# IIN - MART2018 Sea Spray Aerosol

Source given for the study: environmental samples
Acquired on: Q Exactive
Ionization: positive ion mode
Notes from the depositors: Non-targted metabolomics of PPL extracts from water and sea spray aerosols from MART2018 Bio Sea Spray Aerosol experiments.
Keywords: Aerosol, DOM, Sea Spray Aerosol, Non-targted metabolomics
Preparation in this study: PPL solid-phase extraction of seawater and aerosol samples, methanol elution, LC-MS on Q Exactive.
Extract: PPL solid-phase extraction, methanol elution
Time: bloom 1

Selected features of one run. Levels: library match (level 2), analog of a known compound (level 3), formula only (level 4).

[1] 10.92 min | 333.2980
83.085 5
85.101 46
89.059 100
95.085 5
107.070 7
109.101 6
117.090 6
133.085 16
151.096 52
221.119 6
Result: Ion formula C19H41O4+; adduct and structure open. Class: Organooxygen compounds. Confidence 1.00.

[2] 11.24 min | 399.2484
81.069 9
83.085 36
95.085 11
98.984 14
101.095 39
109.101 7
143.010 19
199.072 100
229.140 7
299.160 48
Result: C18H39O7P, [M+H]+: Tri(butoxyethyl)phosphate or an isomer (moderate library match). O(CCOCCCC)P(=O)(OCCOCCCC)OCCOCCCC. Belongs to Organic acids and derivatives > Organic phosphoric acids and derivatives.

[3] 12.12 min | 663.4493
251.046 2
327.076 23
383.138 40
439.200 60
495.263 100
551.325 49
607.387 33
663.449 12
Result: Tris(2,4-di-tert-butylphenyl)phosphate, C42H63O4P, [M+H]+, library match (level 2). SMILES CC(C)(C)c1ccc(OP(=O)(Oc2ccc(C(C)(C)C)cc2C(C)(C)C)Oc2ccc(C(C)(C)C)cc2C(C)(C)C)c(C(C)(C)C)c1

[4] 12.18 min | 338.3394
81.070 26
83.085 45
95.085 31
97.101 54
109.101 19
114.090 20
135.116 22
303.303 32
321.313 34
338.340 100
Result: C22H44NO+; most likely C22H43NO as [M+H]+. No structure assigned. Confidence 0.95.

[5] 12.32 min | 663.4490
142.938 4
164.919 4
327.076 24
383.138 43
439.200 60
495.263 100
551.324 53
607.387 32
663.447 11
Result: Neutral formula C42H63O4P ([M+H]+); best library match Tris(2,4-di-tert-butylphenyl)phosphate, SMILES CC(C)(C)c1ccc(OP(=O)(Oc2ccc(C(C)(C)C)cc2C(C)(C)C)Oc2ccc(C(C)(C)C)cc2C(C)(C)C)c(C(C)(C)C)c1. Class: Organic acids and derivatives / Organic phosphoric acids and derivatives.

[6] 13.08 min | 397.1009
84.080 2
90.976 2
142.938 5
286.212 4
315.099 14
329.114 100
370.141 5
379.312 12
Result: Unknown.

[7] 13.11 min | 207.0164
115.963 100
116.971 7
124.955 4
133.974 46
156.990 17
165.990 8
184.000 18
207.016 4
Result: No confident match or formula.

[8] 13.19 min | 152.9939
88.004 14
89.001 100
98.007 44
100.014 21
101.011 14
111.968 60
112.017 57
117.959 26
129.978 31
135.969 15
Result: Not annotated.

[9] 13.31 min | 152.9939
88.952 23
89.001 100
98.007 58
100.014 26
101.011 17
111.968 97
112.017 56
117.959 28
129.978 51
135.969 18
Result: Unknown.

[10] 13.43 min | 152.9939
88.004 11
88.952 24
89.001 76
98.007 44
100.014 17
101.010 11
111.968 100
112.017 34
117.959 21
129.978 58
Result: Unknown.

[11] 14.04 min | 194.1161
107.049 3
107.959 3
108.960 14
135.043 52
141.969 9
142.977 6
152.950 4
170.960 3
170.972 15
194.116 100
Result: Ion formula C11H16NO2+; adduct and structure open. Confidence 0.96.
Possible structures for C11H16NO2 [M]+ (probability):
- 0.30 (4-carboxyphenyl)methyl-trimethylazanium, C[N+](C)(C)Cc1ccc(C(=O)O)cc1
- 0.70 none of these
